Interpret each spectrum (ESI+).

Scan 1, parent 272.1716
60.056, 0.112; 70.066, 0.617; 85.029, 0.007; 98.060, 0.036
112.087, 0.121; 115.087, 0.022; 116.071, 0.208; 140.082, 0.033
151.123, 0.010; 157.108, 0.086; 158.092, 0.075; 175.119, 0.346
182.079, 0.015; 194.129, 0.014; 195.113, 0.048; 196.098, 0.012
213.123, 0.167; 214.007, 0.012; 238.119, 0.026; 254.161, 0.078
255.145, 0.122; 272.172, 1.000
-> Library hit: Prolylarginine; C11H21N5O3; [M+H]+; N=C(N)NCCCC(NC(=O)C1CCCN1)C(=O)O. Regioisomers cannot be ruled out by MS2. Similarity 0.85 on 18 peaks. Observed at 0.3 min.
Annotated peaks: 70.066 C4H8N+ pyrrolinium (proline/pyrrolidine immonium); 98.060 C5H8NO+ (piece *C(=O)C1CCCN1); 112.087 C5H10N3+; 115.087 C5H11N2O+ (piece *NC(=O)C1CCCN1); 116.071 C5H10NO2+; 140.082 C6H10N3O+; 157.108 C6H13N4O+; 158.092 C6H12N3O2+ (piece *C(CCCNC(=N)N)C(=O)O); 175.119 C6H15N4O2+ (piece *NC(CCCNC(=N)N)C(=O)O); 194.129 C10H16N3O+ (loss of CH6N2O2); 195.113 C10H15N2O2+ (loss of CH7N3O); 213.123 C10H17N2O3+ (piece *CCCC(NC(=O)C1CCCN1)C(=O)O); 254.161 C11H20N5O2+ (loss of H2O); 255.145 C11H19N4O3+ (loss of NH3); 272.172 C11H22N5O3+ precursor

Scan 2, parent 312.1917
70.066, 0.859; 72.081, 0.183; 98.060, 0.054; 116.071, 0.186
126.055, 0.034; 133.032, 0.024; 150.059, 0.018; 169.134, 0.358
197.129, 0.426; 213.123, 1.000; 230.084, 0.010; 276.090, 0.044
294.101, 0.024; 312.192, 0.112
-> Level 2: Val-pro-pro | C15H25N3O4 | [M+H]+ | CC(C)C(N)C(=O)N1CCCC1C(=O)N1CCCC1C(=O)O. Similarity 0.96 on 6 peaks. Observed at 0.4 min.
Annotated peaks: 70.066 C4H8N+ pyrrolinium (proline/pyrrolidine immonium); 72.081 C4H10N+ valine immonium; 116.071 C5H10NO2+ (piece *N1CCCC1C(=O)O); 169.134 C9H17N2O+ (piece *C1CCCN1C(=O)C(N)C(C)C); 197.129 C10H17N2O2+ (piece *C(=O)C1CCCN1C(=O)C(N)C(C)C); 213.123 C10H17N2O3+ (piece *N1CCCC1C(=O)N1CCCC1C(=O)O); 312.192 C15H26N3O4+ precursor

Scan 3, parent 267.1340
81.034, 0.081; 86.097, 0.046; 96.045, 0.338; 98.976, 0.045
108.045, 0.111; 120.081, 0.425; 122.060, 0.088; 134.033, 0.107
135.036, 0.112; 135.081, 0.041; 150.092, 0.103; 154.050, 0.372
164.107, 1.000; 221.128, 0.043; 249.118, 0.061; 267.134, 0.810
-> Best ion formula, uncertain: C13H19N2O4+. Observed at 0.4 min.
Annotated peaks: 81.034 C5H5O+; 86.097 C5H12N+; 96.045 C5H6NO+; 108.045 C6H6NO+; 120.081 C8H10N+; 122.060 C7H8NO+; 135.081 C9H11O+; 150.092 C9H12NO+; 154.050 C7H8NO3+; 164.107 C10H14NO+; 267.134 C13H19N2O4+ precursor

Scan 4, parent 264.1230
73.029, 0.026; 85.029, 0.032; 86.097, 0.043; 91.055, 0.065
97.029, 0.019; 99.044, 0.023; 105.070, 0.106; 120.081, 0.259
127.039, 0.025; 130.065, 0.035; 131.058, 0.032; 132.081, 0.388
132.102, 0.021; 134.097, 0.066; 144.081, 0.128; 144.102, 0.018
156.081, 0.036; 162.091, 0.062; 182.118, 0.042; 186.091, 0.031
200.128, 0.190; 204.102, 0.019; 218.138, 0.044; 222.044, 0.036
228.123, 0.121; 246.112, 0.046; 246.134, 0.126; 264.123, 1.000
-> Composition C14H18NO4+; not identified further. Observed at 0.5 min.
Annotated peaks: 73.029 C3H5O2+; 85.029 C4H5O2+; 86.097 C5H12N+; 91.055 C7H7+; 97.029 C5H5O2+; 99.044 C5H7O2+; 105.070 C8H9+; 120.081 C8H10N+; 127.039 C6H7O3+; 130.065 C9H8N+; 132.081 C9H10N+; 132.102 C6H14NO2+; 134.097 C9H12N+; 144.081 C10H10N+; 144.102 C7H14NO2+; 156.081 C11H10N+; 162.091 C10H12NO+; 182.118 C10H16NO2+ (loss of C4H2O2); 186.091 C12H12NO+ (loss of C2H6O3); 204.102 C12H14NO2+ (loss of C2H4O2); 264.123 C14H18NO4+ precursor

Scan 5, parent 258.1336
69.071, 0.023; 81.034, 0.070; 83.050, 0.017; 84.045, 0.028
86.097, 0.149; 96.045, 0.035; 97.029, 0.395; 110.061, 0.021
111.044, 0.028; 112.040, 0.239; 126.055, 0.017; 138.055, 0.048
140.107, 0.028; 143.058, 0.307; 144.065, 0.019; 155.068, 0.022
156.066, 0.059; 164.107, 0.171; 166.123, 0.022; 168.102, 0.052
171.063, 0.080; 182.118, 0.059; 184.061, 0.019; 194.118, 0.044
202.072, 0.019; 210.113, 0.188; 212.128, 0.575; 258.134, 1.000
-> Composition C12H20NO5+; not identified further. Observed at 0.4 min.
Annotated peaks: 69.071 C5H9+; 81.034 C5H5O+; 84.045 C4H6NO+; 86.097 C5H12N+; 96.045 C5H6NO+; 97.029 C5H5O2+; 111.044 C6H7O2+; 112.040 C5H6NO2+; 138.055 C7H8NO2+; 140.107 C8H14NO+; 156.066 C7H10NO3+; 164.107 C10H14NO+ (loss of C2H6O4); 168.102 C9H14NO2+ (loss of C3H6O3); 182.118 C10H16NO2+ (loss of C2H4O3); 194.118 C11H16NO2+ (loss of CH2O2 + H2O); 210.113 C11H16NO3+ (loss of CH4O2); 212.128 C11H18NO3+ (loss of CH2O2); 258.134 C12H20NO5+ precursor

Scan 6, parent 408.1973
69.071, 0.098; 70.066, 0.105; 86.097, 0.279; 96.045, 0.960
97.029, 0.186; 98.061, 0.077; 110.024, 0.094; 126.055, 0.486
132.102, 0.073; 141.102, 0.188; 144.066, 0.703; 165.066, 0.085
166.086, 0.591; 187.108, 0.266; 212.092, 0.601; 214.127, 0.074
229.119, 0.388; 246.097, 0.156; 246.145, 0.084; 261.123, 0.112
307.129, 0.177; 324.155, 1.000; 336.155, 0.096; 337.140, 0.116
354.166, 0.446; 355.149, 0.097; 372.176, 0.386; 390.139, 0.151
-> Likely formula C16H29N3O9 ([M+H]+, ion C16H30N3O9+). Observed at 0.5 min.
Annotated peaks: 69.071 C5H9+; 70.066 C4H8N+; 86.097 C5H12N+; 96.045 C5H6NO+; 97.029 C5H5O2+; 98.061 C5H8NO+; 110.024 C5H4NO2+; 126.055 C6H8NO2+; 132.102 C6H14NO2+; 141.102 C7H13N2O+; 144.066 C6H10NO3+; 165.066 C8H9N2O2+; 166.086 C9H12NO2+; 187.108 C8H15N2O3+; 212.092 C10H14NO4+; 229.119 C10H17N2O4+; 246.097 C10H16NO6+; 246.145 C10H20N3O4+; 261.123 C14H17N2O3+; 307.129 C15H19N2O5+; 324.155 C15H22N3O5+ (loss of CH8O4); 336.155 C16H22N3O5+ (loss of H8O4); 337.140 C16H21N2O6+ (loss of H9NO3); 354.166 C16H24N3O6+ (loss of 3 H2O); 355.149 C16H23N2O7+ (loss of 2 H2O + NH3); 372.176 C16H26N3O7+ (loss of 2 H2O)

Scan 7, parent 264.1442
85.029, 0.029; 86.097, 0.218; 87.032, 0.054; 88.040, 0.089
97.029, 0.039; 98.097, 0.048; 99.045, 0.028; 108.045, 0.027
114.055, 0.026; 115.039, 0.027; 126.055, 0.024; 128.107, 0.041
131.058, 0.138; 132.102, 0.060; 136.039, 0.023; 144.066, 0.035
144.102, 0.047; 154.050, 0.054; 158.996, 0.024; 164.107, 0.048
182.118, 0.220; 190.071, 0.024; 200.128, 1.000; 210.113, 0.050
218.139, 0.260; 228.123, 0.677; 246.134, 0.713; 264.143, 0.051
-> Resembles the [M+H]+ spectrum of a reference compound (CC(C)CC(NC(C=O)C(O)C(O)C(O)CO)C(=O)O, m/z 294.1547); the precursor differs by -CH2O. (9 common, 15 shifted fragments) So [M+H]+ of C11H21NO6. The link is tentative. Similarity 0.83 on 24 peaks. Observed at 0.4 min.
Annotated peaks: 85.029 C4H5O2+; 86.097 C5H12N+; 88.040 C3H6NO2+; 97.029 C5H5O2+; 98.097 C6H12N+; 99.045 C5H7O2+; 114.055 C5H8NO2+; 126.055 C6H8NO2+; 128.107 C7H14NO+; 132.102 C6H14NO2+; 144.066 C6H10NO3+; 144.102 C7H14NO2+; 164.107 C10H14NO+; 182.118 C10H16NO2+ (loss of CH6O4); 190.071 C7H12NO5+ (loss of C4H10O); 200.128 C10H18NO3+ (loss of CH2O2 + H2O); 210.113 C11H16NO3+ (loss of 3 H2O); 218.139 C10H20NO4+ (loss of CH2O2); 228.123 C11H18NO4+ (loss of 2 H2O); 246.134 C11H20NO5+ (loss of H2O); 264.143 C11H22NO6+ precursor

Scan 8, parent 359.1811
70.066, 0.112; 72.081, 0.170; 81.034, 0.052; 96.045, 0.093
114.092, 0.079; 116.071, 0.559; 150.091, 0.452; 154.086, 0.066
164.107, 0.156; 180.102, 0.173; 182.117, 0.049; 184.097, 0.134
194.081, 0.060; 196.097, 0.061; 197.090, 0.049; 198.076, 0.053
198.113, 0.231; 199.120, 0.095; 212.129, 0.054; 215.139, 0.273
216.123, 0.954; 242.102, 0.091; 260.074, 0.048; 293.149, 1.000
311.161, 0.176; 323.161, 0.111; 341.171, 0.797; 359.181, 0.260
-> Composition C16H27N2O7+; not identified further. Observed at 0.4 min.
Annotated peaks: 70.066 C4H8N+; 72.081 C4H10N+; 81.034 C5H5O+; 96.045 C5H6NO+; 114.092 C6H12NO+; 116.071 C5H10NO2+; 150.091 C9H12NO+; 154.086 C8H12NO2+; 164.107 C10H14NO+; 180.102 C10H14NO2+; 182.117 C10H16NO2+; 184.097 C9H14NO3+; 194.081 C10H12NO3+; 196.097 C10H14NO3+; 198.076 C9H12NO4+; 198.113 C10H16NO3+; 212.129 C11H18NO3+; 215.139 C10H19N2O3+; 216.123 C10H18NO4+; 242.102 C11H16NO5+; 293.149 C15H21N2O4+ (loss of CH6O3); 311.161 C15H23N2O5+ (loss of CH4O2); 323.161 C16H23N2O5+ (loss of 2 H2O); 341.171 C16H25N2O6+ (loss of H2O); 359.181 C16H27N2O7+ precursor

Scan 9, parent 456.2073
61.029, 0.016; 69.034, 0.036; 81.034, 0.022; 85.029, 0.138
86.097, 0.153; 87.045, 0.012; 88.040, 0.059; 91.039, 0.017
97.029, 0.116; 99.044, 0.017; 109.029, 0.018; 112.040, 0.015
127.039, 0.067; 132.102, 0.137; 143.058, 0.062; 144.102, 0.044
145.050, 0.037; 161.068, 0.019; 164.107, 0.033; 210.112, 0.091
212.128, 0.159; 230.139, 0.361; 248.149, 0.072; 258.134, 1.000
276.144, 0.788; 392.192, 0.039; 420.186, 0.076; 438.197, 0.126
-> Composition C18H34NO12+; not identified further. Observed at 0.4 min.
Annotated peaks: 85.029 C4H5O2+; 86.097 C5H12N+; 88.040 C3H6NO2+; 97.029 C5H5O2+; 127.039 C6H7O3+; 132.102 C6H14NO2+; 144.102 C7H14NO2+; 210.112 C11H16NO3+; 212.128 C11H18NO3+; 230.139 C11H20NO4+; 248.149 C11H22NO5+; 258.134 C12H20NO5+; 276.144 C12H22NO6+; 420.186 C18H30NO10+ (loss of 2 H2O); 438.197 C18H32NO11+ (loss of H2O)

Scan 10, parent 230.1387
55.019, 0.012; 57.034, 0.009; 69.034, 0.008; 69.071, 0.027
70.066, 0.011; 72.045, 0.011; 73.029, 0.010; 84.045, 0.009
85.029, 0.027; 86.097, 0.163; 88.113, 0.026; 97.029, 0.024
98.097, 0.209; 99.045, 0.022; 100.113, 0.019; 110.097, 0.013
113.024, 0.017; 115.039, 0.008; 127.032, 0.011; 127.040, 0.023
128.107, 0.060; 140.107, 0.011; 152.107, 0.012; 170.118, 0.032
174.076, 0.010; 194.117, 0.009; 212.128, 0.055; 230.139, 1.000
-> Composition C11H20NO4+; not identified further. Observed at 0.4 min.
Annotated peaks: 55.019 C3H3O+; 57.034 C3H5O+; 69.071 C5H9+; 70.066 C4H8N+; 72.045 C3H6NO+; 73.029 C3H5O2+; 84.045 C4H6NO+; 85.029 C4H5O2+; 86.097 C5H12N+; 88.113 C5H14N+; 97.029 C5H5O2+; 98.097 C6H12N+; 99.045 C5H7O2+; 100.113 C6H14N+; 110.097 C7H12N+; 113.024 C5H5O3+; 115.039 C5H7O3+; 128.107 C7H14NO+; 140.107 C8H14NO+ (loss of C3H6O3); 152.107 C9H14NO+ (loss of C2H6O3); 170.118 C9H16NO2+ (loss of C2H4O2); 174.076 C7H12NO4+ (loss of C4H8); 194.117 C11H16NO2+ (loss of 2 H2O); 212.128 C11H18NO3+ (loss of H2O); 230.139 C11H20NO4+ precursor

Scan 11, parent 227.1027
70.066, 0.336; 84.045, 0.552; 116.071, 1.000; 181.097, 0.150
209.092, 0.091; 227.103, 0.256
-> [M+H]+ of PyroGlu-Pro (C10H14N2O4); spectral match. O=C1CCC(C(=O)N2CCCC2C(=O)O)N1. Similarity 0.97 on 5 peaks. Observed at 0.5 min.
Annotated peaks: 70.066 C4H8N+ pyrrolinium (proline/pyrrolidine immonium); 84.045 C4H6NO+ (piece *C1CCC(=O)N1); 116.071 C5H10NO2+; 181.097 C9H13N2O2+ (loss of CH2O2); 209.092 C10H13N2O3+ (loss of H2O); 227.103 C10H15N2O4+ precursor

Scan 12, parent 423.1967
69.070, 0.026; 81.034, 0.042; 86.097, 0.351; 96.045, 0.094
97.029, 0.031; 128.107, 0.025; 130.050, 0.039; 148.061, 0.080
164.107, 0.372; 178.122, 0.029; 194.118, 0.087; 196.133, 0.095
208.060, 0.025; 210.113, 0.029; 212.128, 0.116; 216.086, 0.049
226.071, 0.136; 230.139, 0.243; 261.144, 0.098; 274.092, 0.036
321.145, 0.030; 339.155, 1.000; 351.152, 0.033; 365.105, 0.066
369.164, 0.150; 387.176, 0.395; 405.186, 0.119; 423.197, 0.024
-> Likely formula C17H30N2O10 ([M+H]+, ion C17H31N2O10+). Observed at 0.4 min.
Candidates for C17H30N2O10 [M+H]+, with the chance of each: N-Fructosyl isoleucylglutamate, CCC(C)C(NCC1(O)OCC(O)C(O)C1O)C(=O)NC(CCC(=O)O)C(=O)O (0.14); CC(C)CC(NCC(=O)C(O)C(O)C(O)CO)C(=O)NC(CCC(=O)O)C(=O)O (in silico) (0.10); not listed (0.76)
Annotated peaks: 81.034 C5H5O+; 86.097 C5H12N+; 96.045 C5H6NO+; 148.061 C5H10NO4+; 164.107 C10H14NO+; 194.118 C11H16NO2+; 196.133 C11H18NO2+; 212.128 C11H18NO3+; 216.086 C9H14NO5+; 226.071 C10H12NO5+; 230.139 C11H20NO4+; 261.144 C11H21N2O5+; 339.155 C16H23N2O6+ (loss of CH8O4); 387.176 C17H27N2O8+ (loss of 2 H2O); 405.186 C17H29N2O9+ (loss of H2O); 423.197 C17H31N2O10+ precursor

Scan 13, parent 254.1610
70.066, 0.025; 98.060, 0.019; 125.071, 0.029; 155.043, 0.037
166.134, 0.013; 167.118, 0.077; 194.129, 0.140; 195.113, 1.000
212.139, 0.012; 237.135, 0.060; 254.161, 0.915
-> Composition C11H20N5O2+; not identified further. Observed at 0.4 min.
Annotated peaks: 167.118 C9H15N2O+ (loss of C2H5N3O); 194.129 C10H16N3O+ (loss of CH4N2O); 195.113 C10H15N2O2+ (loss of CH5N3); 237.135 C11H17N4O2+ (loss of NH3); 254.161 C11H20N5O2+ precursor

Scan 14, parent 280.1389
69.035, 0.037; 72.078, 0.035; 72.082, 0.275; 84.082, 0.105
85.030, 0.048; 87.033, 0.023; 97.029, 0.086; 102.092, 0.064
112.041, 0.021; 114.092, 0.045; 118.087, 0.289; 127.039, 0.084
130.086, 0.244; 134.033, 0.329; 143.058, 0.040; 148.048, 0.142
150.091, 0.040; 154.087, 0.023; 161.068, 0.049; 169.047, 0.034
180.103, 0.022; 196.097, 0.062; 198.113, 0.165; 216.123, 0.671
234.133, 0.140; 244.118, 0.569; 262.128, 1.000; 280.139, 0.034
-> Likely formula C11H21NO7 ([M+H]+, ion C11H22NO7+). Observed at 0.3 min.
Candidates for C11H21NO7 [M+H]+, with the chance of each: N-(1-Deoxy-1-fructosyl)valine, CC(C)C(NCC1(O)OC(CO)C(O)C1O)C(=O)O (0.15); CC(C)C(NCC(=O)C(O)C(O)C(O)CO)C(=O)O (0.08); N-(1-deoxy-fructopyranos-1-yl)-valine betaine, CC(C)C(NCC1(O)OCC(O)C(O)C1O)C(=O)O (0.07); not listed (0.70)
Annotated peaks: 97.029 C5H5O2+; 102.092 C5H12NO+; 114.092 C6H12NO+; 118.087 C5H12NO2+; 127.039 C6H7O3+; 130.086 C6H12NO2+; 150.091 C9H12NO+; 196.097 C10H14NO3+ (loss of CH8O4); 198.113 C10H16NO3+ (loss of CH6O4); 216.123 C10H18NO4+ (loss of CH2O2 + H2O); 234.133 C10H20NO5+ (loss of CH2O2); 244.118 C11H18NO5+ (loss of 2 H2O); 262.128 C11H20NO6+ (loss of H2O); 280.139 C11H22NO7+ precursor

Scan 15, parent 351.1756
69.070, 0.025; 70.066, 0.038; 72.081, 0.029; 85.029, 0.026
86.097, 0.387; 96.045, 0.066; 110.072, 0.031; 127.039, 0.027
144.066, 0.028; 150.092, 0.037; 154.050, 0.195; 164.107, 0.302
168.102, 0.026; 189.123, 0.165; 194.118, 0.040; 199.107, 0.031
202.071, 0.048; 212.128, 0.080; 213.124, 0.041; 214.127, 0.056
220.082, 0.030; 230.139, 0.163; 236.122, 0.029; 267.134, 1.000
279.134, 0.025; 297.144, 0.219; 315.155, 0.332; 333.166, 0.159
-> Likely formula C14H26N2O8 ([M+H]+, ion C14H27N2O8+). Observed at 0.4 min.
Candidates for C14H26N2O8 [M+H]+, with the chance of each: CC(C)CC(NCC(=O)C(O)C(O)C(O)CO)C(=O)NCC(=O)O (in silico) (0.10); CC(C)CC(NC(C=O)C(O)C(O)C(O)CO)C(=O)NCC(=O)O (in silico) (0.03); not listed (0.87)
Annotated peaks: 86.097 C5H12N+; 96.045 C5H6NO+; 154.050 C7H8NO3+; 164.107 C10H14NO+; 189.123 C8H17N2O3+; 194.118 C11H16NO2+; 202.071 C8H12NO5+; 212.128 C11H18NO3+; 213.124 C10H17N2O3+; 230.139 C11H20NO4+; 267.134 C13H19N2O4+ (loss of CH8O4); 297.144 C14H21N2O5+ (loss of 3 H2O); 315.155 C14H23N2O6+ (loss of 2 H2O); 333.166 C14H25N2O7+ (loss of H2O)

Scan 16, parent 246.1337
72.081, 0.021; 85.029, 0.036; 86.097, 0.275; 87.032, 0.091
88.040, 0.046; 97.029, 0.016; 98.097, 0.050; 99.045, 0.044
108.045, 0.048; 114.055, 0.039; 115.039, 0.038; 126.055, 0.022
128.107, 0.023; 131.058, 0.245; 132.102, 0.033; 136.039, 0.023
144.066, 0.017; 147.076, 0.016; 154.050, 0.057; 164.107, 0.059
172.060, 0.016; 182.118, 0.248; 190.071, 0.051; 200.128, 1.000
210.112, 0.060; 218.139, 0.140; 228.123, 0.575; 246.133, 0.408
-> Composition C11H20NO5+; not identified further. Likely class: Carboxylic acids and derivatives. Observed at 0.4 min.
Annotated peaks: 86.097 C5H12N+; 88.040 C3H6NO2+; 98.097 C6H12N+; 99.045 C5H7O2+; 108.045 C6H6NO+; 164.107 C10H14NO+ (loss of CH6O4); 182.118 C10H16NO2+ (loss of CH2O2 + H2O); 190.071 C7H12NO5+ (loss of C4H8); 200.128 C10H18NO3+ (loss of CH2O2); 210.112 C11H16NO3+ (loss of 2 H2O); 218.139 C10H20NO4+ (loss of CO); 228.123 C11H18NO4+ (loss of H2O); 246.133 C11H20NO5+ precursor

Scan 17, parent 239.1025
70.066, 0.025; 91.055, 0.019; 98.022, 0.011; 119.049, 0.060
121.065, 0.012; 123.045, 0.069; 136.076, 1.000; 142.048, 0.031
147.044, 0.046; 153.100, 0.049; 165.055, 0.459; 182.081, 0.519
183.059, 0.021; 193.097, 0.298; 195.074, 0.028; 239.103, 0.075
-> Gly-Tyr, C11H14N2O4, [M+H]+, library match (level 2). SMILES NCC(O)=NC(Cc1ccc(O)cc1)C(=O)O. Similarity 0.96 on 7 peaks. Observed at 0.5 min.
Annotated peaks: 91.055 C7H7+ benzyl/tropylium; 119.049 C8H7O+; 123.045 C7H7O2+; 136.076 C8H10NO+ tyrosine immonium; 147.044 C9H7O2+ (loss of C2H8N2O2); 165.055 C9H9O3+ (piece *C(Cc1ccc(O)cc1)C(=O)O); 182.081 C9H12NO3+ (loss of C2H3NO); 193.097 C10H13N2O2+ (loss of CH2O2); 239.103 C11H15N2O4+ precursor

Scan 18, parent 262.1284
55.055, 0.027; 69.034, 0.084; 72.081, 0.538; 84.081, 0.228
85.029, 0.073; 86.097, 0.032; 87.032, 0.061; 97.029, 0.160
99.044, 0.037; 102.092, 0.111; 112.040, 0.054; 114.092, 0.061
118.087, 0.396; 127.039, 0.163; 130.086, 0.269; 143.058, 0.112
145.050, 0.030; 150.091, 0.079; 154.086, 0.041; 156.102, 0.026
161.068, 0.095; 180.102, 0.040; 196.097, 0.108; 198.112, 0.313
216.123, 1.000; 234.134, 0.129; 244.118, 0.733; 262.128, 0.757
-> Composition C11H20NO6+; not identified further. Likely class: Carboxylic acids and derivatives. Possibly an in-source product of scan 14. Observed at 0.3 min.
Annotated peaks: 69.034 C4H5O+; 72.081 C4H10N+; 84.081 C5H10N+; 85.029 C4H5O2+; 97.029 C5H5O2+; 102.092 C5H12NO+; 112.040 C5H6NO2+; 114.092 C6H12NO+; 118.087 C5H12NO2+; 127.039 C6H7O3+; 130.086 C6H12NO2+; 150.091 C9H12NO+; 154.086 C8H12NO2+; 180.102 C10H14NO2+ (loss of CH6O4); 196.097 C10H14NO3+ (loss of CH6O3); 198.112 C10H16NO3+ (loss of CH2O2 + H2O); 216.123 C10H18NO4+ (loss of CH2O2); 234.134 C10H20NO5+ (loss of CO); 244.118 C11H18NO5+ (loss of H2O); 262.128 C11H20NO6+ precursor

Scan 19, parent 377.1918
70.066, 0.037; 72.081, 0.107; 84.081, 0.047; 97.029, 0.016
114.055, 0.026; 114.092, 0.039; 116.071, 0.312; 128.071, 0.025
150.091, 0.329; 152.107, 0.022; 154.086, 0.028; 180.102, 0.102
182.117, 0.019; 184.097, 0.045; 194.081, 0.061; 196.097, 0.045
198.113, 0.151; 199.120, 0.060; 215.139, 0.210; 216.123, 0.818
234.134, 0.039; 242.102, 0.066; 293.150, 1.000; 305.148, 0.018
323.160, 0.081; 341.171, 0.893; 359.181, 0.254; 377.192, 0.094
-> Likely formula C16H28N2O8 ([M+H]+, ion C16H29N2O8+). Observed at 0.5 min.
Candidates for C16H28N2O8 [M+H]+, with the chance of each: CC(C)C(NCC(=O)C(O)C(O)C(O)CO)C(=O)N1CCCC1C(=O)O (in silico) (0.09); CC(C)C(NCC1(O)OC(CO)C(O)C1O)C(=O)N1CCCC1C(=O)O (in silico) (0.05); not listed (0.86)
Annotated peaks: 72.081 C4H10N+; 84.081 C5H10N+; 116.071 C5H10NO2+; 150.091 C9H12NO+; 180.102 C10H14NO2+; 184.097 C9H14NO3+; 194.081 C10H12NO3+; 196.097 C10H14NO3+; 198.113 C10H16NO3+; 215.139 C10H19N2O3+; 216.123 C10H18NO4+; 242.102 C11H16NO5+; 293.150 C15H21N2O4+ (loss of CH8O4); 323.160 C16H23N2O5+ (loss of 3 H2O); 341.171 C16H25N2O6+ (loss of 2 H2O); 359.181 C16H27N2O7+ (loss of H2O); 377.192 C16H29N2O8+ precursor

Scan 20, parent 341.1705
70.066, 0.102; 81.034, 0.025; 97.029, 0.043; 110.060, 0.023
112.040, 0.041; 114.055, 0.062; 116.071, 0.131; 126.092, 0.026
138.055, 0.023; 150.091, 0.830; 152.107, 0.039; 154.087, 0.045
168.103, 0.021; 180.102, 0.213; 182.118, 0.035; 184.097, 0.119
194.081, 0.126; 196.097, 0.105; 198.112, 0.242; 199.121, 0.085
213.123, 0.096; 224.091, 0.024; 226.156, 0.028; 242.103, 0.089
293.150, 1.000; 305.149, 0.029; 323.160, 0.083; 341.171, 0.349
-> Composition C16H25N2O6+; not identified further. Possibly an in-source product of scan 19. Observed at 0.5 min.
Annotated peaks: 70.066 C4H8N+; 97.029 C5H5O2+; 112.040 C5H6NO2+; 114.055 C5H8NO2+; 116.071 C5H10NO2+; 150.091 C9H12NO+; 154.087 C8H12NO2+; 180.102 C10H14NO2+; 184.097 C9H14NO3+; 194.081 C10H12NO3+; 196.097 C10H14NO3+; 198.112 C10H16NO3+; 213.123 C10H17N2O3+; 242.103 C11H16NO5+ (loss of C5H9NO); 293.150 C15H21N2O4+ (loss of CH4O2); 323.160 C16H23N2O5+ (loss of H2O); 341.171 C16H25N2O6+ precursor

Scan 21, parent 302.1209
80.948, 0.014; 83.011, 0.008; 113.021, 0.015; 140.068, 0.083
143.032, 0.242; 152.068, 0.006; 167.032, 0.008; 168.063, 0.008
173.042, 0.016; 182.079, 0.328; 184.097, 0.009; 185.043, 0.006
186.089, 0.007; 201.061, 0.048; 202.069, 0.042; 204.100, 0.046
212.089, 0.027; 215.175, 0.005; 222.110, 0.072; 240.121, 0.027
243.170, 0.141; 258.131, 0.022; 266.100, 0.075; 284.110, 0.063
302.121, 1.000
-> Likely formula C11H21NO7 ([M+Na]+, ion C11H21NNaO7+). Observed at 0.3 min.
Candidates for C11H21NO7 [M+Na]+, with the chance of each: CC(C)C(NC(C=O)C(O)C(O)C(O)CO)C(=O)O (0.13); N-(1-deoxy-fructopyranos-1-yl)-valine betaine, CC(C)C(NCC1(O)OCC(O)C(O)C1O)C(=O)O (0.05); not listed (0.82)
Annotated peaks: 113.021 C3H6NaO3+; 140.068 C5H11NNaO2+; 143.032 C4H8NaO4+; 173.042 C5H10NaO5+; 182.079 C7H13NNaO3+; 202.069 C6H13NNaO5+; 212.089 C8H15NNaO4+ (loss of C3H6O3); 222.110 C10H17NNaO3+ (loss of CH4O4); 240.121 C10H19NNaO4+ (loss of CH2O3); 258.131 C10H21NNaO5+ (loss of CO2); 284.110 C11H19NNaO6+ (loss of H2O); 302.121 C11H21NNaO7+ precursor

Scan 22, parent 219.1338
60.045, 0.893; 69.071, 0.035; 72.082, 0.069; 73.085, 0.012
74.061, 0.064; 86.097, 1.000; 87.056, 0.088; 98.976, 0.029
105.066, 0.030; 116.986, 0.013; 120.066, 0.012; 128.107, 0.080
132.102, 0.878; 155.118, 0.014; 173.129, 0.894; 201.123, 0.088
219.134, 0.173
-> [M+H]+, C9H18N2O4, CC(C)CC(NC(=O)C(N)CO)C(=O)O, Serylleucine [level 2] The isomer Ser-Ile (CCC(C)C(NC(=O)C(N)CO)C(=O)O) fits about as well. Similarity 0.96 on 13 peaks. Observed at 0.5 min.
Annotated peaks: 60.045 C2H6NO+; 69.071 C5H9+; 72.082 C4H10N+; 74.061 C3H8NO+; 86.097 C5H12N+; 87.056 C3H7N2O+; 105.066 C3H9N2O2+; 128.107 C7H14NO+ (loss of C2H5NO3); 132.102 C6H14NO2+ (loss of C3H5NO2); 155.118 C8H15N2O+ (loss of CH2O2 + H2O); 173.129 C8H17N2O2+ (loss of CH2O2); 201.123 C9H17N2O3+ (loss of H2O); 219.134 C9H19N2O4+ precursor

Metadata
Source given for the study: Homo sapiens
MS platform: Q Exactive
Extract: methanol-water (1:1)
Method: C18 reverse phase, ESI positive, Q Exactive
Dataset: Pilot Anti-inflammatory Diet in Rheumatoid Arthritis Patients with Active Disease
